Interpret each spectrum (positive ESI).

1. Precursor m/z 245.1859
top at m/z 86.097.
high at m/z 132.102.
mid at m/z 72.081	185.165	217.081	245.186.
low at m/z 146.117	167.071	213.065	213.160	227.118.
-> C12H25N2O3+; most likely C12H24N2O3 as [M+H]+. No structure assigned. Class: Carboxylic acids and derivatives. Retention time: 167 s.
Ranked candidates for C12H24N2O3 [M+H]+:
Isoleucylisoleucine, CCC(C)C(N)C(=O)NC(C(=O)O)C(C)CC (0.06)
Leucylleucine, CC(C)CC(N)C(=O)NC(CC(C)C)C(=O)O (0.05)
H-Leu-Ile-OH, CCC(C)C(NC(=O)C(N)CC(C)C)C(=O)O (0.05)
H-Ile-Leu-OH, CCC(C)C(N)C(=O)NC(CC(C)C)C(=O)O (0.04)
other (0.80)
Assigned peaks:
245.186 C12H25N2O3+ precursor
185.165 C10H21N2O+ (C2H4O2 lost)
132.102 C6H14NO2+ (C6H11NO lost)
86.097 C5H12N+ (C7H13NO3 lost)
72.081 C4H10N+ (C8H15NO3 lost)

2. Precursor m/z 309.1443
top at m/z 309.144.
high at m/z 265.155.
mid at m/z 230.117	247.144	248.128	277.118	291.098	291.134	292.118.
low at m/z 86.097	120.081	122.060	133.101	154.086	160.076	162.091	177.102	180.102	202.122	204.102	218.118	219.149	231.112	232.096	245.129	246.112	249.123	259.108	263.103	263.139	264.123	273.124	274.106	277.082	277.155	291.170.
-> The ion is C15H21N2O5+. Retention time: 168 s.
Assigned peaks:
309.144 C15H21N2O5+ precursor
292.118 C15H18NO5+ (NH3 lost)
291.134 C15H19N2O4+ (H2O lost)
277.118 C14H17N2O4+ (CH4O lost)
273.124 C15H17N2O3+ (2 H2O lost)
265.155 C14H21N2O3+ (CO2 lost)
263.139 C14H19N2O3+ (CH2O2 lost)
263.103 C13H15N2O4+ (C2H6O lost)
259.108 C14H15N2O3+ (CH6O2 lost)
249.123 C13H17N2O3+ (C2H4O2 lost)
248.128 C14H18NO3+ (CH3NO2 lost)
247.144 C14H19N2O2+ (CH2O3 lost)
246.112 C14H16NO3+ (CH5NO2 lost)
245.129 C14H17N2O2+ (CH2O2 + H2O lost)
232.096 C13H14NO3+ (C2H7NO2 lost)
231.112 C13H15N2O2+ (C2H6O3 lost)
230.117 C14H16NO2+ (CH5NO3 lost)
219.149 C13H19N2O+ (C2H2O4 lost)
218.118 C13H16NO2+ (C2H5NO3 lost)
204.102 C12H14NO2+ (C3H7NO3 lost)
202.122 C13H16NO+ (C2H5NO4 lost)
180.102 C10H14NO2+ (C5H7NO3 lost)
177.102 C10H13N2O+ (C5H8O4 lost)
162.091 C10H12NO+ (C5H9NO4 lost)
160.076 C10H10NO+ (C5H11NO4 lost)
154.086 C8H12NO2+ (C7H9NO3 lost)
133.101 C10H13+ (C5H8N2O5 lost)
122.060 C7H8NO+ (C8H13NO4 lost)
120.081 C8H10N+ (C7H11NO5 lost)
86.097 C5H12N+

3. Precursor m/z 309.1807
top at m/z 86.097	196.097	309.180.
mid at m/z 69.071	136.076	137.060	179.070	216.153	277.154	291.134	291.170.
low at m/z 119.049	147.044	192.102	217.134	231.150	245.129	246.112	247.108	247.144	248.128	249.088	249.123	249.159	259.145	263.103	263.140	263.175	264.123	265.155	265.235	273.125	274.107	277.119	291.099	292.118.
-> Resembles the [M+H]+ spectrum of Ile-Tyr (CCC(C)C(N)C(=O)NC(Cc1ccc(O)cc1)C(=O)O, m/z 295.1652); the precursor differs by +CH2. So [M+H]+ of C16H24N2O4. The scaffold is a hypothesis. Retention time: 170 s.
Assigned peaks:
309.180 C16H25N2O4+ precursor
249.159 C14H21N2O2+ (C2H4O2 lost)
196.097 C10H14NO3+ (C6H11NO lost)
179.070 C10H11O3+ (C6H14N2O lost)
147.044 C9H7O2+ (C7H18N2O2 lost)
137.060 C8H9O2+ (C8H16N2O2 lost)
136.076 C8H10NO+ (C8H15NO3 lost)
119.049 C8H7O+ (C8H18N2O3 lost)
86.097 C5H12N+

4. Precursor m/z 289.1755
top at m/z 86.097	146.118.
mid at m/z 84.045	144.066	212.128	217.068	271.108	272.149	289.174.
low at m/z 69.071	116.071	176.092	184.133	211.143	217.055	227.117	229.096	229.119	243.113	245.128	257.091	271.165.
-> C13H25N2O5+; most likely C13H24N2O5 as [M+H]+. No structure assigned. Class: Carboxylic acids and derivatives. Retention time: 171 s.
Ranked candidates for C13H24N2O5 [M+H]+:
COC(=O)C(N)CCC(=O)NC(CC(C)C)C(=O)OC (in silico) (0.13)
other (0.87)
Assigned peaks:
289.174 C13H25N2O5+ precursor
272.149 C13H22NO5+ (NH3 lost)
212.128 C11H18NO3+ (C2H7NO2 lost)
146.118 C7H16NO2+ (C6H9NO3 lost)
144.066 C6H10NO3+ (C7H15NO2 lost)
116.071 C5H10NO2+ (C8H15NO3 lost)
86.097 C5H12N+
84.045 C4H6NO+

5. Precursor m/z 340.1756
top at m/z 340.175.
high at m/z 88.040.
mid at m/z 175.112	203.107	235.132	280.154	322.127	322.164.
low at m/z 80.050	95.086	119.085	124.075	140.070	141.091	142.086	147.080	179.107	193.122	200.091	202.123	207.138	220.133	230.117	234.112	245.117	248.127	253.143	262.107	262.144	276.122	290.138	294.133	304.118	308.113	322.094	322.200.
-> C17H26NO6+; most likely C17H25NO6 as [M+H]+. No structure assigned. Retention time: 183 s.
Assigned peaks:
340.175 C17H26NO6+ precursor
280.154 C15H22NO4+ (C2H4O2 lost)
262.144 C15H20NO3+ (C2H6O3 lost)
253.143 C14H21O4+ (C3H5NO2 lost)
235.132 C14H19O3+ (C3H7NO3 lost)
234.112 C13H16NO3+ (C4H10O3 lost)
230.117 C14H16NO2+ (C3H10O4 lost)
220.133 C13H18NO2+ (C4H8O4 lost)
207.138 C13H19O2+ (C4H7NO4 lost)
203.107 C13H15O2+ (C4H11NO4 lost)
202.123 C13H16NO+ (C4H10O5 lost)
200.091 C9H14NO4+ (C8H12O2 lost)
193.122 C12H17O2+ (C5H9NO4 lost)
179.107 C11H15O2+ (C6H11NO4 lost)
175.112 C12H15O+ (C5H11NO5 lost)
147.080 C10H11O+ (C7H15NO5 lost)
142.086 C7H12NO2+ (C10H14O4 lost)
141.091 C8H13O2+ (C9H13NO4 lost)
140.070 C7H10NO2+
95.086 C7H11+
88.040 C3H6NO2+
80.050 C5H6N+

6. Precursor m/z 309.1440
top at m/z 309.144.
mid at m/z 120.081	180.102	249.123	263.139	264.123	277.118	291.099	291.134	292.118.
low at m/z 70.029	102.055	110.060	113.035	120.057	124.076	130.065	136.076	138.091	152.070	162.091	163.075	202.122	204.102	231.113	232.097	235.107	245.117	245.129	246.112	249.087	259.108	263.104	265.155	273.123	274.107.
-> C15H21N2O5+; most likely C15H20N2O5 as [M+H]+. No structure assigned. Retention time: 184 s.
Ranked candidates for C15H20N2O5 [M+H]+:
COC(=O)CC(N)C(=O)NC(Cc1ccccc1)C(=O)OC (0.15)
COC(=O)C(Cc1ccccc1)NC(=O)C(N)CCC(=O)O (0.04)
COC(=O)C(Cc1ccccc1)NC(=O)CC(N)CC(=O)O (0.03)
COC(=O)C(Cc1ccccc1)NC(CCC(N)=O)C(=O)O (in silico) (0.03)
other (0.75)
Assigned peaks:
309.144 C15H21N2O5+ precursor
292.118 C15H18NO5+ (NH3 lost)
291.134 C15H19N2O4+ (H2O lost)
274.107 C15H16NO4+ (H2O + NH3 lost)
273.123 C15H17N2O3+ (2 H2O lost)
265.155 C14H21N2O3+ (CO2 lost)
264.123 C14H18NO4+ (CH3NO lost)
263.139 C14H19N2O3+ (CH2O2 lost)
263.104 C13H15N2O4+ (C2H6O lost)
259.108 C14H15N2O3+ (CH6O2 lost)
249.123 C13H17N2O3+ (C2H4O2 lost)
249.087 C12H13N2O4+ (C3H8O lost)
246.112 C14H16NO3+ (CH5NO2 lost)
245.129 C14H17N2O2+ (CH2O2 + H2O lost)
235.107 C12H15N2O3+ (C3H6O2 lost)
232.097 C13H14NO3+ (C2H7NO2 lost)
231.113 C13H15N2O2+ (C2H6O3 lost)
204.102 C12H14NO2+ (C3H7NO3 lost)
180.102 C10H14NO2+ (C5H7NO3 lost)
163.075 C10H11O2+ (C5H10N2O3 lost)
162.091 C10H12NO+ (C5H9NO4 lost)
152.070 C8H10NO2+ (C7H11NO3 lost)
138.091 C8H12NO+ (C7H9NO4 lost)
136.076 C8H10NO+ (C7H11NO4 lost)
130.065 C9H8N+ (C6H13NO5 lost)
124.076 C7H10NO+ (C8H11NO4 lost)
120.081 C8H10N+ (C7H11NO5 lost)
113.035 C4H5N2O2+ (C11H16O3 lost)
110.060 C6H8NO+ (C9H13NO4 lost)
102.055 C4H8NO2+
70.029 C3H4NO+

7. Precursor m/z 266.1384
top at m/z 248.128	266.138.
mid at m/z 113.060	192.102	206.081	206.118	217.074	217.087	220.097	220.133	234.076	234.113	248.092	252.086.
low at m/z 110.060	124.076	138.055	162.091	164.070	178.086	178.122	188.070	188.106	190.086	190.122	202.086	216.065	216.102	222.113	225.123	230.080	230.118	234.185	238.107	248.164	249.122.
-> The ion is C14H20NO4+. Retention time: 185 s.
Assigned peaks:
266.138 C14H20NO4+ precursor
248.128 C14H18NO3+ (H2O lost)
234.113 C13H16NO3+ (CH4O lost)
220.133 C13H18NO2+ (CH2O2 lost)
220.097 C12H14NO3+ (C2H6O lost)
217.087 C13H13O3+ (CH7NO lost)
206.118 C12H16NO2+ (C2H4O2 lost)
206.081 C11H12NO3+ (C3H8O lost)
192.102 C11H14NO2+ (C3H6O2 lost)
113.060 C6H9O2+ (C8H11NO2 lost)

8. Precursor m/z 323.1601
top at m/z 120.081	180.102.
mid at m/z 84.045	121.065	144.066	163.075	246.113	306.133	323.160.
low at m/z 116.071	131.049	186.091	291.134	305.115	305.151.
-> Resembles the [M+H]+ spectrum of 3-amino-4-((1-methoxy-1-oxo-3-phenylpropan-2-yl)amino)-2-oxobutanoic acid pentanoyl chloride (CCCCC(=O)NC(CNC(Cc1ccccc1)C(=O)OC)C(=O)C(=O)O, m/z 379.1864); the precursor differs by -C3H4O. Formula C16H22N2O5, [M+H]+. The link is tentative. Retention time: 188 s.
Assigned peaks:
323.160 C16H23N2O5+ precursor
180.102 C10H14NO2+ (C6H9NO3 lost)
163.075 C10H11O2+ (C6H12N2O3 lost)
144.066 C6H10NO3+ (C10H13NO2 lost)
131.049 C9H7O+ (C7H16N2O4 lost)
121.065 C8H9O+
120.081 C8H10N+
116.071 C5H10NO2+

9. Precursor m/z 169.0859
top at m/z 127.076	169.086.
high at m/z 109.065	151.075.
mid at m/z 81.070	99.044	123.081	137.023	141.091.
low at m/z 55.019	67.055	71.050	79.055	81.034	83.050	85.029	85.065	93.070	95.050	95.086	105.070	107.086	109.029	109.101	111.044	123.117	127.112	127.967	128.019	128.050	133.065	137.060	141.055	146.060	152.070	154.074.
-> The ion is C9H13O3+. Retention time: 190 s.
Assigned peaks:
169.086 C9H13O3+ precursor
151.075 C9H11O2+ (H2O lost)
141.091 C8H13O2+ (CO lost)
127.076 C7H11O2+ (C2H2O lost)
123.081 C8H11O+ (CH2O2 lost)
111.044 C6H7O2+ (C3H6O lost)
109.065 C7H9O+ (C2H4O2 lost)
99.044 C5H7O2+ (C4H6O lost)
95.086 C7H11+ (C2H2O3 lost)
95.050 C6H7O+ (C3H6O2 lost)
85.065 C5H9O+ (C4H4O2 lost)
81.070 C6H9+ (C3H4O3 lost)

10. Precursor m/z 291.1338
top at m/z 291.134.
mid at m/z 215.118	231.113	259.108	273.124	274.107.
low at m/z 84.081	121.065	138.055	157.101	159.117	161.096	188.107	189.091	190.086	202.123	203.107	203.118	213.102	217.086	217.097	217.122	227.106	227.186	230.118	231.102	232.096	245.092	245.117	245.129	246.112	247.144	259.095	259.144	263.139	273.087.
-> The ion is C15H19N2O4+. Possibly formed in the source. Retention time: 192 s.
Assigned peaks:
291.134 C15H19N2O4+ precursor
274.107 C15H16NO4+ (NH3 lost)
273.124 C15H17N2O3+ (H2O lost)
259.108 C14H15N2O3+ (CH4O lost)
247.144 C14H19N2O2+ (CO2 lost)
246.112 C14H16NO3+ (CH3NO lost)
245.129 C14H17N2O2+ (CH2O2 lost)
245.092 C13H13N2O3+ (C2H6O lost)
231.113 C13H15N2O2+ (C2H4O2 lost)
231.102 C14H15O3+ (CH4N2O lost)
230.118 C14H16NO2+ (CH3NO2 lost)
217.097 C12H13N2O2+ (C3H6O2 lost)
217.086 C13H13O3+ (C2H6N2O lost)
215.118 C13H15N2O+ (C2H4O3 lost)
213.102 C13H13N2O+ (C2H6O3 lost)
203.118 C12H15N2O+ (C3H4O3 lost)
203.107 C13H15O2+ (C2H4N2O2 lost)
202.123 C13H16NO+ (C2H3NO3 lost)
190.086 C11H12NO2+ (C4H7NO2 lost)
189.091 C12H13O2+ (C3H6N2O2 lost)
188.107 C12H14NO+ (C3H5NO3 lost)
161.096 C11H13O+ (C4H6N2O3 lost)
159.117 C12H15+ (C3H4N2O4 lost)
157.101 C12H13+ (C3H6N2O4 lost)
138.055 C7H8NO2+ (C8H11NO2 lost)
121.065 C8H9O+ (C7H10N2O3 lost)
84.081 C5H10N+

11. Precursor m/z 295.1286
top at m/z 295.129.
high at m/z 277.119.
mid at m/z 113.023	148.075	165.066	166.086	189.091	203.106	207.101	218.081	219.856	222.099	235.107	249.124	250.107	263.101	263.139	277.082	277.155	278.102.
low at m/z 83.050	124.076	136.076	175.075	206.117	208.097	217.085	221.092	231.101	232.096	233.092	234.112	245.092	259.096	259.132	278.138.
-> The ion is C14H19N2O5+. Retention time: 193 s.
Assigned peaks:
295.129 C14H19N2O5+ precursor
278.102 C14H16NO5+ (NH3 lost)
277.119 C14H17N2O4+ (H2O lost)
250.107 C13H16NO4+ (CH3NO lost)
249.124 C13H17N2O3+ (CH2O2 lost)
245.092 C13H13N2O3+ (CH6O2 lost)
234.112 C13H16NO3+ (CH3NO2 lost)
233.092 C12H13N2O3+ (C2H6O2 lost)
232.096 C13H14NO3+ (CH5NO2 lost)
222.099 C11H14N2O3+•
221.092 C11H13N2O3+ (C3H6O2 lost)
218.081 C12H12NO3+ (C2H7NO2 lost)
208.097 C11H14NO3+ (C3H5NO2 lost)
207.101 C12H15O3+ (C2H4N2O2 lost)
206.117 C12H16NO2+ (C2H3NO3 lost)
203.106 C13H15O2+ (CH4N2O3 lost)
189.091 C12H13O2+ (C2H6N2O3 lost)
175.075 C11H11O2+ (C3H8N2O3 lost)
166.086 C9H12NO2+ (C5H7NO3 lost)
165.066 C8H9N2O2+ (C6H10O3 lost)
148.075 C9H10NO+ (C5H9NO4 lost)
136.076 C8H10NO+ (C6H9NO4 lost)
124.076 C7H10NO+ (C7H9NO4 lost)
113.023 C5H5O3+ (C9H14N2O2 lost)
83.050 C5H7O+

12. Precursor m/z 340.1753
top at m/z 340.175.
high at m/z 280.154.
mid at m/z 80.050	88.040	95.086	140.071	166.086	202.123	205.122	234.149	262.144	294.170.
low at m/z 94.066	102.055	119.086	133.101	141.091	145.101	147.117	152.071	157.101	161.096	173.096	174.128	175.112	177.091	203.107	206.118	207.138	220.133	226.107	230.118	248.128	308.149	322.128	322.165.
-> C17H26NO6+; most likely C17H25NO6 as [M+H]+. No structure assigned. Class: Carboxylic acids and derivatives. Retention time: 196 s.
Assigned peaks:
340.175 C17H26NO6+ precursor
308.149 C16H22NO5+ (CH4O lost)
294.170 C16H24NO4+ (CH2O2 lost)
280.154 C15H22NO4+ (C2H4O2 lost)
262.144 C15H20NO3+ (C2H6O3 lost)
248.128 C14H18NO3+ (C3H8O3 lost)
234.149 C14H20NO2+ (C3H6O4 lost)
230.118 C14H16NO2+ (C3H10O4 lost)
220.133 C13H18NO2+ (C4H8O4 lost)
207.138 C13H19O2+ (C4H7NO4 lost)
205.122 C13H17O2+ (C4H9NO4 lost)
203.107 C13H15O2+ (C4H11NO4 lost)
202.123 C13H16NO+ (C4H10O5 lost)
177.091 C11H13O2+ (C6H13NO4 lost)
175.112 C12H15O+ (C5H11NO5 lost)
166.086 C9H12NO2+ (C8H14O4 lost)
161.096 C11H13O+ (C6H13NO5 lost)
140.071 C7H10NO2+
102.055 C4H8NO2+
95.086 C7H11+
88.040 C3H6NO2+
80.050 C5H6N+

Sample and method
Source given for the study: environmental samples
Sample: extract: PPL solid-phase extraction; material: algae extract 15% in marine DOM; method: laboratory 8
Data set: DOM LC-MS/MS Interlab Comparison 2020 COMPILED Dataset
